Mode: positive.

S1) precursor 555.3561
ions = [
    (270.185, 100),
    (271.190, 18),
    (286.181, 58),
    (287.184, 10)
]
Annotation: No confident match or formula. RT = 10.2 min

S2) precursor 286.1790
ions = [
    (144.044, 5, "C9H6NO+"),
    (158.060, 13, "C10H8NO+"),
    (159.068, 17, "C10H9NO+•"),
    (160.075, 5, "C10H10NO+"),
    (162.055, 6, "C9H8NO2+"),
    (172.076, 8, "C11H10NO+"),
    (175.063, 7, "C10H9NO2+•"),
    (184.076, 13, "C12H10NO+"),
    (198.092, 10, "C13H12NO+ loss of C5H12O"),
    (286.181, 100, "C18H24NO2+ (precursor)")
]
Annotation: C18H23NO2, [M+H]+, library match (level 2). SMILES CCCCCC=CCc1c(C)c(O)c2ccccc2[n+]1[O-] Co-elutes with S1, which gives this ion as a fragment: possibly formed in the source. RT = 10.2 min

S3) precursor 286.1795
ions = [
    (158.060, 11, "C10H8NO+"),
    (159.068, 16, "C10H9NO+•"),
    (160.074, 5),
    (162.055, 6, "C9H8NO2+"),
    (172.076, 8, "C11H10NO+"),
    (175.063, 7, "C10H9NO2+•"),
    (184.076, 12, "C12H10NO+"),
    (198.092, 9, "C13H12NO+ loss of C5H12O"),
    (212.108, 5),
    (286.180, 100, "C18H24NO2+ (precursor)")
]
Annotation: C18H23NO2, [M+H]+, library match (level 2). SMILES CCCCCC=CCc1c(C)c(O)c2ccccc2[n+]1[O-]. RT = 10.4 min

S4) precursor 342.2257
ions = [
    (97.065, 19, "C6H9O+"),
    (113.059, 10, "C6H9O2+"),
    (125.059, 100, "C7H9O2+"),
    (126.063, 9),
    (173.084, 9),
    (223.170, 68, "C14H23O2+"),
    (224.174, 10),
    (282.186, 40),
    (283.189, 9),
    (324.216, 9, "C18H30NO4+ loss of H2O")
]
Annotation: The ion is C18H32NO5+. RT = 9.9 min

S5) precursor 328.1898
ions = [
    (167.144, 21, "C11H19O+"),
    (183.068, 29, "C12H9NO+•"),
    (184.075, 27, "C12H10NO+"),
    (197.083, 14, "C13H11NO+•"),
    (198.089, 9),
    (210.093, 7),
    (211.099, 6),
    (268.170, 100, "C18H22NO+ loss of C2H4O2"),
    (269.173, 22),
    (328.192, 6, "C20H26NO3+ (precursor)")
]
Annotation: The ion is C20H26NO3+. Class: Quinolines and derivatives. RT = 10.2 min

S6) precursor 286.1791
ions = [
    (144.044, 4, "C9H6NO+"),
    (158.060, 13, "C10H8NO+"),
    (159.067, 17, "C10H9NO+•"),
    (160.074, 5),
    (162.055, 6, "C9H8NO2+"),
    (172.076, 8, "C11H10NO+"),
    (175.063, 7, "C10H9NO2+•"),
    (184.076, 12, "C12H10NO+"),
    (198.092, 10, "C13H12NO+ loss of C5H12O"),
    (286.180, 100, "C18H24NO2+ (precursor)")
]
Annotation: C18H23NO2, [M+H]+, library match (level 2). SMILES CCCCCC=CCc1c(C)c(O)c2ccccc2[n+]1[O-]. RT = 10.4 min

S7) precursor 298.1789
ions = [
    (130.065, 26, "C9H8N+"),
    (158.060, 43, "C10H8NO+"),
    (159.064, 6),
    (176.071, 28, "C10H10NO2+"),
    (184.076, 7, "C12H10NO+"),
    (186.091, 7, "C12H12NO+"),
    (198.091, 6, "C13H12NO+"),
    (213.078, 19, "C13H11NO2+•"),
    (214.085, 9, "C13H12NO2+ loss of C6H12"),
    (298.180, 100, "C19H24NO2+ (precursor)")
]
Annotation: The ion is C19H24NO2+. RT = 10.2 min

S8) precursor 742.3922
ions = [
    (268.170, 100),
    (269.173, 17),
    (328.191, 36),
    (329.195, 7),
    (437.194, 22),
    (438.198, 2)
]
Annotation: Not annotated. RT = 10.3 min

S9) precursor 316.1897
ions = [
    (173.083, 8),
    (183.068, 9),
    (184.076, 18, "C12H10NO+"),
    (196.076, 21),
    (200.071, 8, "C12H10NO2+"),
    (210.091, 18),
    (298.180, 100, "C19H24NO2+ loss of H2O"),
    (299.185, 21),
    (300.195, 14),
    (316.192, 17, "C19H26NO3+ (precursor)")
]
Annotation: Ion C19H26NO3+, likely [M+H]+ of C19H25NO3; structure open. RT = 9.9 min

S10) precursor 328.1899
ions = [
    (183.068, 32, "C12H9NO+•"),
    (184.075, 25, "C12H10NO+"),
    (185.080, 3),
    (196.076, 5, "C13H10NO+"),
    (197.083, 15, "C13H11NO+•"),
    (198.090, 6, "C13H12NO+"),
    (210.092, 4),
    (211.099, 4),
    (268.170, 100, "C18H22NO+ loss of C2H4O2"),
    (269.174, 19)
]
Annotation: The ion is C20H26NO3+. Class: Quinolines and derivatives. RT = 10.2 min

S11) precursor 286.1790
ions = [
    (158.060, 11, "C10H8NO+"),
    (159.067, 14, "C10H9NO+•"),
    (160.074, 4),
    (162.055, 4, "C9H8NO2+"),
    (172.076, 7, "C11H10NO+"),
    (175.063, 6, "C10H9NO2+•"),
    (184.076, 11, "C12H10NO+"),
    (198.091, 8, "C13H12NO+ loss of C5H12O"),
    (212.107, 4, "C14H14NO+ loss of C4H10O"),
    (286.181, 100, "C18H24NO2+ (precursor)")
]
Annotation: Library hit: CCCCCC=CCc1c(C)c(O)c2ccccc2[n+]1[O-]; C18H23NO2; [M+H]+. RT = 10.1 min

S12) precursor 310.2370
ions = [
    (120.081, 8, "C8H10N+"),
    (124.075, 7, "C7H10NO+"),
    (138.091, 16, "C8H12NO+"),
    (148.075, 10, "C9H10NO+"),
    (204.175, 20, "C14H22N+"),
    (236.201, 80, "C15H26NO+ loss of C3H6O2"),
    (237.204, 13),
    (292.228, 43, "C18H30NO2+ loss of H2O"),
    (293.231, 8),
    (310.238, 100, "C18H32NO3+ (precursor)")
]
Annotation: The ion is C18H32NO3+. RT = 10.2 min

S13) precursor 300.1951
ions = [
    (130.065, 7, "C9H8N+"),
    (158.060, 8, "C10H8NO+"),
    (189.079, 51, "C11H11NO2+•"),
    (190.083, 8),
    (200.071, 6, "C12H10NO2+"),
    (202.086, 8, "C12H12NO2+ loss of C7H14"),
    (214.086, 7, "C13H12NO2+ loss of C6H14"),
    (268.171, 5),
    (298.181, 16),
    (300.196, 100, "C19H26NO2+ (precursor)")
]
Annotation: Ion C19H26NO2+, likely [M+H]+ of C19H25NO2; structure open. Class: Quinolines and derivatives. RT = 10.4 min.
Structure candidates for C19H25NO2 [M+H]+, most likely first: 1-hydroxy-3-methyl-2-[(E)-non-2-enyl]quinolin-4-one, CCCCCCC=CCc1c(C)c(=O)c2ccccc2n1O (0.30); CCCCCCC=CCc1[nH]c2cccc(O)c2c(=O)c1C (in silico) (0.06); none of these (0.64)

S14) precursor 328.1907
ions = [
    (183.068, 28, "C12H9NO+•"),
    (184.075, 19, "C12H10NO+"),
    (185.078, 5),
    (196.076, 3),
    (197.084, 13, "C13H11NO+•"),
    (198.090, 5, "C13H12NO+"),
    (210.092, 4),
    (211.100, 4),
    (268.170, 100, "C18H22NO+ loss of C2H4O2"),
    (269.173, 19)
]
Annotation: The ion is C20H26NO3+. Class: Quinolines and derivatives. RT = 10.5 min

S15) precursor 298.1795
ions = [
    (133.065, 27, "C9H9O+"),
    (173.083, 8, "C11H11NO+•"),
    (184.076, 17, "C12H10NO+"),
    (186.091, 30, "C12H12NO+"),
    (197.083, 7, "C13H11NO+•"),
    (198.091, 13, "C13H12NO+"),
    (213.079, 14),
    (228.101, 7, "C14H14NO2+ loss of C5H10"),
    (282.184, 11),
    (298.181, 100, "C19H24NO2+ (precursor)")
]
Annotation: Formula only (level 4): C19H23NO2, [M+H]+. RT = 10.1 min

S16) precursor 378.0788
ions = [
    (261.062, 9),
    (272.054, 100, "C14H10NO5+"),
    (273.057, 20),
    (300.048, 24, "C13H11NNaO6+ loss of C2H6O3"),
    (301.053, 6),
    (317.051, 30),
    (318.055, 5),
    (360.070, 20),
    (361.075, 4),
    (378.080, 85, "C15H17NNaO9+ (precursor)")
]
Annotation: Formula only (level 4): C15H17NO9, [M+Na]+. RT = 9.9 min

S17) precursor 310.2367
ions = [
    (120.081, 7, "C8H10N+"),
    (124.075, 7, "C7H10NO+"),
    (138.091, 17, "C8H12NO+"),
    (148.075, 14, "C9H10NO+"),
    (204.174, 17, "C14H22N+"),
    (236.201, 82, "C15H26NO+ loss of C3H6O2"),
    (237.205, 15),
    (292.228, 47, "C18H30NO2+ loss of H2O"),
    (293.231, 7),
    (310.238, 100, "C18H32NO3+ (precursor)")
]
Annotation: The ion is C18H32NO3+. RT = 10.1 min

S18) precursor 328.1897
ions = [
    (159.067, 6),
    (183.068, 36, "C12H9NO+•"),
    (184.075, 34, "C12H10NO+"),
    (196.076, 6, "C13H10NO+"),
    (197.083, 17, "C13H11NO+•"),
    (198.090, 9, "C13H12NO+"),
    (210.091, 7, "C14H12NO+"),
    (268.170, 100, "C18H22NO+ loss of C2H4O2"),
    (269.173, 18),
    (328.191, 31, "C20H26NO3+ (precursor)")
]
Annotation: Formula only (level 4): ion C20H26NO3+; adduct uncertain. RT = 9.9 min

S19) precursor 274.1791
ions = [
    (130.065, 6, "C9H8N+"),
    (144.081, 8, "C10H10N+"),
    (172.076, 7, "C11H10NO+"),
    (173.084, 58, "C11H11NO+•"),
    (174.087, 7),
    (176.071, 8, "C10H10NO2+ loss of C7H14"),
    (186.091, 11, "C12H12NO+ loss of C5H12O"),
    (187.098, 4),
    (200.107, 20, "C13H14NO+ loss of C4H10O"),
    (274.181, 100, "C17H24NO2+ (precursor)")
]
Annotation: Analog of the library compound (CCCCCCCCCc1c(C)c(O)c2ccccc2[n+]1[O-]); mass difference -28.0313, -C2H4. That gives C17H23NO2 ([M+H]+). RT = 9.9 min

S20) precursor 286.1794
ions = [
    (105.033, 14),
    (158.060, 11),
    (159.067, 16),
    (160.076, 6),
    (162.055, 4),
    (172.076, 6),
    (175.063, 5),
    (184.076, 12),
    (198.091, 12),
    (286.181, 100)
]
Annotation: No annotation. RT = 9.9 min

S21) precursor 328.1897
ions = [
    (183.068, 25, "C12H9NO+•"),
    (184.075, 19, "C12H10NO+"),
    (185.080, 3),
    (196.076, 4),
    (197.083, 12, "C13H11NO+•"),
    (198.090, 5),
    (210.091, 3),
    (211.099, 3),
    (268.170, 100, "C18H22NO+ loss of C2H4O2"),
    (269.173, 19)
]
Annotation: The ion is C20H26NO3+. Class: Quinolines and derivatives. RT = 10.3 min

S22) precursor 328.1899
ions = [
    (183.068, 27, "C12H9NO+•"),
    (184.076, 21, "C12H10NO+"),
    (185.078, 4),
    (196.076, 5, "C13H10NO+"),
    (197.083, 13, "C13H11NO+•"),
    (198.090, 6, "C13H12NO+"),
    (210.092, 3),
    (211.099, 4),
    (268.170, 100, "C18H22NO+ loss of C2H4O2"),
    (269.173, 20)
]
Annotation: The ion is C20H26NO3+. Class: Quinolines and derivatives. RT = 10.5 min

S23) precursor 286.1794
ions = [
    (158.060, 10, "C10H8NO+"),
    (159.068, 13, "C10H9NO+•"),
    (160.074, 4),
    (162.055, 5, "C9H8NO2+"),
    (172.075, 4, "C11H10NO+"),
    (175.062, 6, "C10H9NO2+•"),
    (184.076, 10, "C12H10NO+"),
    (185.082, 5),
    (198.092, 11, "C13H12NO+ loss of C5H12O"),
    (286.181, 100, "C18H24NO2+ (precursor)")
]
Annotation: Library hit: CCCCCC=CCc1c(C)c(O)c2ccccc2[n+]1[O-]; C18H23NO2; [M+H]+. RT = 9.9 min

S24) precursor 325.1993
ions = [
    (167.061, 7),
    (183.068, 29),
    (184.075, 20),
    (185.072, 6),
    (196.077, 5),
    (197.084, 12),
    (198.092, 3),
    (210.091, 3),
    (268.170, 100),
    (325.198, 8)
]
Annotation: Unassigned. RT = 10.5 min

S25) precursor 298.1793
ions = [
    (130.065, 25, "C9H8N+"),
    (158.060, 27, "C10H8NO+"),
    (173.083, 7, "C11H11NO+•"),
    (176.071, 24, "C10H10NO2+"),
    (184.076, 7, "C12H10NO+"),
    (186.091, 8, "C12H12NO+"),
    (198.092, 10),
    (213.079, 17, "C13H11NO2+•"),
    (214.085, 8),
    (298.181, 100, "C19H24NO2+ (precursor)")
]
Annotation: The ion is C19H24NO2+. RT = 10.2 min

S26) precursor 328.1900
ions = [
    (183.068, 45, "C12H9NO+•"),
    (184.075, 40, "C12H10NO+"),
    (196.076, 8, "C13H10NO+"),
    (197.084, 23, "C13H11NO+•"),
    (198.090, 10, "C13H12NO+"),
    (210.092, 7, "C14H12NO+"),
    (211.099, 7),
    (268.170, 100, "C18H22NO+ loss of C2H4O2"),
    (269.173, 18),
    (328.191, 27, "C20H26NO3+ (precursor)")
]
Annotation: Level 4: C20H26NO3+. RT = 9.9 min

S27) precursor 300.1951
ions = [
    (130.065, 6, "C9H8N+"),
    (158.060, 7, "C10H8NO+"),
    (176.071, 6, "C10H10NO2+"),
    (189.079, 53, "C11H11NO2+•"),
    (190.084, 9),
    (200.071, 7, "C12H10NO2+"),
    (202.086, 8, "C12H12NO2+ loss of C7H14"),
    (214.086, 7, "C13H12NO2+ loss of C6H14"),
    (298.181, 13),
    (300.196, 100, "C19H26NO2+ (precursor)")
]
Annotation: Ion C19H26NO2+, likely [M+H]+ of C19H25NO2; structure open. Class: Quinolines and derivatives. RT = 10.4 min.
Structure candidates for C19H25NO2 [M+H]+, most likely first: 1-hydroxy-3-methyl-2-[(E)-non-2-enyl]quinolin-4-one, CCCCCCC=CCc1c(C)c(=O)c2ccccc2n1O (0.30); CCCCCCC=CCc1[nH]c2cccc(O)c2c(=O)c1C (in silico) (0.06); none of these (0.64)

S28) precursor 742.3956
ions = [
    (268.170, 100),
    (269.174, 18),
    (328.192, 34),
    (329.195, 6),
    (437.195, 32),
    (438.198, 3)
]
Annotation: Unknown. RT = 10.3 min

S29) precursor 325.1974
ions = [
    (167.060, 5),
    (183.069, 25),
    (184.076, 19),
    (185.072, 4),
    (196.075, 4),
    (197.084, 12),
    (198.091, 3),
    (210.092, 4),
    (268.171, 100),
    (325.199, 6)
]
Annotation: Not annotated. RT = 10.5 min

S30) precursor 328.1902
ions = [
    (167.143, 13, "C11H19O+"),
    (183.068, 25, "C12H9NO+•"),
    (184.075, 22, "C12H10NO+"),
    (197.084, 14, "C13H11NO+•"),
    (198.090, 7, "C13H12NO+"),
    (210.092, 5, "C14H12NO+"),
    (211.099, 5),
    (268.170, 100, "C18H22NO+ loss of C2H4O2"),
    (269.173, 19),
    (328.192, 6, "C20H26NO3+ (precursor)")
]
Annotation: The ion is C20H26NO3+. Class: Quinolines and derivatives. RT = 10.2 min

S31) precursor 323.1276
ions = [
    (231.081, 15),
    (247.076, 14),
    (258.068, 4),
    (259.075, 20, "C18H11O2+ loss of C2H8O2"),
    (275.071, 100, "C18H11O3+ loss of C2H8O"),
    (276.076, 22),
    (293.081, 5, "C18H13O4+ loss of C2H6"),
    (305.175, 5),
    (308.105, 63, "C19H16O4+•"),
    (309.109, 13)
]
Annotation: Ion C20H19O4+, likely [M+H]+ of C20H18O4; structure open. Class: Benzene and substituted derivatives. RT = 9.9 min.
Structure candidates for C20H18O4 [M+H]+, most likely first: 4''-Deoxyterphenyllin, COc1cc(-c2ccccc2)c(OC)c(O)c1-c1ccc(O)cc1 (0.09); 2,5-dimethoxy-3,6-diphenylbenzene-1,4-diol, COc1c(O)c(-c2ccccc2)c(OC)c(O)c1-c1ccccc1 (0.09); 4,6-dimethoxy-2,5-diphenylbenzene-1,3-diol, COc1c(O)c(-c2ccccc2)c(O)c(OC)c1-c1ccccc1 (0.07); 3-(4-hydroxyphenyl)-2,5-dimethoxy-6-phenylphenol, COc1cc(-c2ccc(O)cc2)c(OC)c(O)c1-c1ccccc1 (0.06); none of these (0.69)

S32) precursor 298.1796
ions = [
    (111.044, 8, "C6H7O2+"),
    (130.065, 27, "C9H8N+"),
    (158.060, 39, "C10H8NO+"),
    (176.071, 30, "C10H10NO2+"),
    (189.080, 34),
    (198.091, 9, "C13H12NO+"),
    (213.078, 18, "C13H11NO2+•"),
    (214.086, 12, "C13H12NO2+ loss of C6H12"),
    (281.213, 11),
    (298.180, 100, "C19H24NO2+ (precursor)")
]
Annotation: The ion is C19H24NO2+. RT = 10.5 min

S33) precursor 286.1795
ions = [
    (132.102, 4),
    (158.060, 10, "C10H8NO+"),
    (159.068, 12, "C10H9NO+•"),
    (160.074, 4),
    (162.055, 5, "C9H8NO2+"),
    (172.076, 5, "C11H10NO+"),
    (175.062, 5, "C10H9NO2+•"),
    (184.076, 9, "C12H10NO+"),
    (198.092, 8, "C13H12NO+ loss of C5H12O"),
    (286.181, 100, "C18H24NO2+ (precursor)")
]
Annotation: [M+H]+ of C18H23NO2; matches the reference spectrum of c1(C)c(O)c2ccccc2[n+]([O-])c1CC=CCCCCC. RT = 10.4 min

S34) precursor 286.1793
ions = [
    (105.033, 8),
    (158.060, 13, "C10H8NO+"),
    (159.068, 18, "C10H9NO+•"),
    (160.075, 5, "C10H10NO+"),
    (162.055, 7, "C9H8NO2+"),
    (172.076, 7, "C11H10NO+"),
    (175.063, 6, "C10H9NO2+•"),
    (184.076, 15, "C12H10NO+"),
    (198.092, 14, "C13H12NO+ loss of C5H12O"),
    (286.180, 100, "C18H24NO2+ (precursor)")
]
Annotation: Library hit: C(C)CCCC=CCc1c(C)c(O)c2ccccc2[n+]1[O-]; C18H23NO2; [M+H]+. RT = 9.9 min

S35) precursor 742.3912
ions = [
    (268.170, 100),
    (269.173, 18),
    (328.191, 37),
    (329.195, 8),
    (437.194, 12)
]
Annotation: Unassigned. RT = 10.3 min

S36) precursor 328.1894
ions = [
    (167.144, 16, "C11H19O+"),
    (183.068, 31, "C12H9NO+•"),
    (184.075, 25, "C12H10NO+"),
    (196.076, 5, "C13H10NO+"),
    (197.083, 15, "C13H11NO+•"),
    (198.090, 6, "C13H12NO+"),
    (210.091, 6, "C14H12NO+"),
    (268.170, 100, "C18H22NO+ loss of C2H4O2"),
    (269.174, 20),
    (328.191, 5, "C20H26NO3+ (precursor)")
]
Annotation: The ion is C20H26NO3+. Class: Quinolines and derivatives. RT = 10.2 min

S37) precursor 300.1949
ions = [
    (130.065, 7, "C9H8N+"),
    (158.060, 10, "C10H8NO+"),
    (176.071, 6, "C10H10NO2+"),
    (189.078, 68, "C11H11NO2+•"),
    (190.083, 9),
    (200.071, 7, "C12H10NO2+"),
    (202.086, 9, "C12H12NO2+ loss of C7H14"),
    (214.086, 8, "C13H12NO2+ loss of C6H14"),
    (298.181, 13),
    (300.196, 100, "C19H26NO2+ (precursor)")
]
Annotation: Ion C19H26NO2+, likely [M+H]+ of C19H25NO2; structure open. Class: Quinolines and derivatives. RT = 10.3 min.
Structure candidates for C19H25NO2 [M+H]+, most likely first: 1-hydroxy-3-methyl-2-[(E)-non-2-enyl]quinolin-4-one, CCCCCCC=CCc1c(C)c(=O)c2ccccc2n1O (0.30); CCCCCCC=CCc1[nH]c2cccc(O)c2c(=O)c1C (in silico) (0.06); none of these (0.64)

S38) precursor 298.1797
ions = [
    (130.065, 26, "C9H8N+"),
    (158.060, 38, "C10H8NO+"),
    (176.071, 28, "C10H10NO2+"),
    (189.079, 57, "C11H11NO2+•"),
    (200.072, 8),
    (202.086, 9, "C12H12NO2+ loss of C7H12"),
    (213.078, 18, "C13H11NO2+•"),
    (214.086, 13, "C13H12NO2+ loss of C6H12"),
    (268.170, 10),
    (298.181, 100, "C19H24NO2+ (precursor)")
]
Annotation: The ion is C19H24NO2+. RT = 10.3 min

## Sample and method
Sample origin: Burkholderia thailandensis
MS platform: impact II
Study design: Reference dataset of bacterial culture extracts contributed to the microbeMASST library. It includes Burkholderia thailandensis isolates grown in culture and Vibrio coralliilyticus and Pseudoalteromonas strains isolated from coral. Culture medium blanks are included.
Extract: ethyl acetate (100%)
Material: bacterial culture extract
